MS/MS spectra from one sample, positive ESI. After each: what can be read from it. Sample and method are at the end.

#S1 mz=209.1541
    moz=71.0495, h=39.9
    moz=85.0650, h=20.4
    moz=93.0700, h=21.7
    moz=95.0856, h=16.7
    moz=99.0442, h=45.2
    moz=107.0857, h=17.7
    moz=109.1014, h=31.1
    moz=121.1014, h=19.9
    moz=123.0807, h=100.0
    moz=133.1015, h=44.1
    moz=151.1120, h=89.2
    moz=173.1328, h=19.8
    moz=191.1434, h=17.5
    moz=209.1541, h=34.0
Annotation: Composition C13H21O2+; not identified further. Observed at 2.9 min.
Fragment ions: 71.0495 C4H7O+ (loss of C9H14O); 85.0650 C5H9O+ (loss of C8H12O); 93.0700 C7H9+ (loss of C6H12O2); 95.0856 C7H11+ (loss of C6H10O2); 99.0442 C5H7O2+ (loss of C8H14); 107.0857 C8H11+ (loss of C5H10O2); 109.1014 C8H13+ (loss of C5H8O2); 121.1014 C9H13+ (loss of C4H8O2); 123.0807 C8H11O+ (loss of C5H10O); 133.1015 C10H13+ (loss of C3H8O2); 151.1120 C10H15O+ (loss of C3H6O); 173.1328 C13H17+ (loss of 2 H2O); 191.1434 C13H19O+ (loss of H2O); 209.1541 C13H21O2+ precursor

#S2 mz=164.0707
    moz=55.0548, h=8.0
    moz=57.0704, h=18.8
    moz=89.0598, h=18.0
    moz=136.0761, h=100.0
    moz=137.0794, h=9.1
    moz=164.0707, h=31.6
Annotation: Composition C9H10NO2+; not identified further. Observed at 2.9 min.
Fragment ions: 55.0548 C4H7+ (loss of C5H3NO2); 136.0761 C8H10NO+ (loss of CO); 164.0707 C9H10NO2+ precursor

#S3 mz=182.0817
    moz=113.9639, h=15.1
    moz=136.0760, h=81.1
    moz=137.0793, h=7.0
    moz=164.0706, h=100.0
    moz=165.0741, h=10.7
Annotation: Ion C9H12NO3+, likely [M+H]+ of C9H11NO3; structure open. Observed at 2.9 min.
Fragment ions: 136.0760 C8H10NO+ (loss of CH2O2); 164.0706 C9H10NO2+ (loss of H2O)

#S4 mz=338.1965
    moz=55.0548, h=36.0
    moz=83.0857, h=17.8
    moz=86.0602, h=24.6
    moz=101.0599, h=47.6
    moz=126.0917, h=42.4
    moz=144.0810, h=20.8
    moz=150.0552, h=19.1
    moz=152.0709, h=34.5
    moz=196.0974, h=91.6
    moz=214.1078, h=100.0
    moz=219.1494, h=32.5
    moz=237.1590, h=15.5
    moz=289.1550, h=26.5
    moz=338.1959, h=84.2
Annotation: Tentative composition C18H28NO5+. Observed at 2.9 min.
Fragment ions: 55.0548 C4H7+; 83.0857 C6H11+; 86.0602 C4H8NO+; 101.0599 C5H9O2+; 126.0917 C7H12NO+; 144.0810 C10H10N+ (loss of C8H18O5); 150.0552 C8H8NO2+ (loss of C10H20O3); 152.0709 C8H10NO2+ (loss of C10H18O3); 196.0974 C10H14NO3+ (loss of C8H14O2); 214.1078 C10H16NO4+ (loss of C8H12O); 338.1959 C18H28NO5+ precursor

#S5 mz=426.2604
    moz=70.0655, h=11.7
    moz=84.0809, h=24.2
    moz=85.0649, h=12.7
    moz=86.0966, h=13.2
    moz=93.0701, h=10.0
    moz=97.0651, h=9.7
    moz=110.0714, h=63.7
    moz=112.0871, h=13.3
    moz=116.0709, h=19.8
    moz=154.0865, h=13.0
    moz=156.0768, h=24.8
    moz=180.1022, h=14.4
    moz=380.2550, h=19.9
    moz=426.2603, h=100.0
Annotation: Ion C21H36N3O6+; neutral C21H35N3O6, RDBE 6; structure open. Observed at 2.8 min.
Fragment ions: 70.0655 C4H8N+; 84.0809 C5H10N+; 85.0649 C5H9O+; 86.0966 C5H12N+; 93.0701 C7H9+; 97.0651 C6H9O+; 110.0714 C5H8N3+; 112.0871 C5H10N3+; 116.0709 C5H10NO2+; 154.0865 C8H12NO2+; 156.0768 C6H10N3O2+; 180.1022 C10H14NO2+; 380.2550 C20H34N3O4+ (loss of CH2O2); 426.2603 C21H36N3O6+ precursor

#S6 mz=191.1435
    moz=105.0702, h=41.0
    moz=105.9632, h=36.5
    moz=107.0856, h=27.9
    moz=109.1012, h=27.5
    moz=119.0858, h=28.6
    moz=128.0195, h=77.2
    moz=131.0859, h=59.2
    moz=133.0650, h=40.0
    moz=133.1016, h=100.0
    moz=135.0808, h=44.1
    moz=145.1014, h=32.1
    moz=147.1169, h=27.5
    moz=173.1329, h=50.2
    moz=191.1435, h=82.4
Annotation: Composition C13H19O+; not identified further. Observed at 2.9 min.
Fragment ions: 105.0702 C8H9+ (loss of C5H10O); 107.0856 C8H11+ (loss of C5H8O); 109.1012 C8H13+ (loss of C5H6O); 119.0858 C9H11+ (loss of C4H8O); 131.0859 C10H11+ (loss of C3H8O); 133.0650 C9H9O+ (loss of C4H10); 133.1016 C10H13+ (loss of C3H6O); 135.0808 C9H11O+ (loss of C4H8); 145.1014 C11H13+ (loss of C2H6O); 147.1169 C11H15+ (loss of C2H4O); 173.1329 C13H17+ (loss of H2O); 191.1435 C13H19O+ precursor

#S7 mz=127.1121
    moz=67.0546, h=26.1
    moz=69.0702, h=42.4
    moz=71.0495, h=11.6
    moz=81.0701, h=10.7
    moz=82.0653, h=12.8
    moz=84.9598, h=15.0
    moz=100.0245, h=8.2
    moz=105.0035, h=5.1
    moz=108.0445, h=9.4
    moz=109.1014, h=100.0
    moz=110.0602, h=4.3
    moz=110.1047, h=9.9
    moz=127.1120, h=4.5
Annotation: Composition C8H15O+; not identified further. Observed at 2.9 min.
Possible structures for C8H14O [M+H]+ (probability): sulcatone, CC(=O)CCC=C(C)C, p=0.17; 5-Octen-2-one, CCC=CCCC(C)=O, p=0.05; 5-Methyl-5-hepten-2-one, CC=C(C)CCC(C)=O, p=0.05; something else, p=0.73
Fragment ions: 67.0546 C5H7+ (loss of C3H8O); 69.0702 C5H9+ (loss of C3H6O); 71.0495 C4H7O+ (loss of C4H8); 81.0701 C6H9+ (loss of C2H6O); 109.1014 C8H13+ (loss of H2O); 127.1120 C8H15O+ precursor

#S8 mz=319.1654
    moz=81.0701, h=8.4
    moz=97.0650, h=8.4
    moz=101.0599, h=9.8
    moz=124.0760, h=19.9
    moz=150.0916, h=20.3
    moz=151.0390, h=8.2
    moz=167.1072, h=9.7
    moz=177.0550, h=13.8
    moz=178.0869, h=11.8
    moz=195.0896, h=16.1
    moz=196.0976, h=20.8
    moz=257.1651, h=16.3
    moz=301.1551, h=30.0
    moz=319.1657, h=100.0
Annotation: Ion C17H23N2O4+, likely [M+H]+ of C17H22N2O4; structure open. Observed at 2.9 min.
Fragment ions: 81.0701 C6H9+; 97.0650 C6H9O+; 101.0599 C5H9O2+; 124.0760 C7H10NO+ (loss of C10H13NO3); 150.0916 C9H12NO+ (loss of C8H11NO3); 151.0390 C8H7O3+ (loss of C9H16N2O); 167.1072 C10H15O2+ (loss of C7H8N2O2); 177.0550 C10H9O3+ (loss of C7H14N2O); 178.0869 C10H12NO2+ (loss of C7H11NO2); 195.0896 C10H13NO3+•; 196.0976 C10H14NO3+ (loss of C7H9NO); 257.1651 C16H21N2O+ (loss of CH2O3); 301.1551 C17H21N2O3+ (loss of H2O); 319.1657 C17H23N2O4+ precursor

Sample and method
Organism: Homo sapiens
Acquired on: Q Exactive
Study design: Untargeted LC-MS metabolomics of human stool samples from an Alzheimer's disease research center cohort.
Run details: material: stool
Dataset: U19 Stanford ADRC Samples
Repository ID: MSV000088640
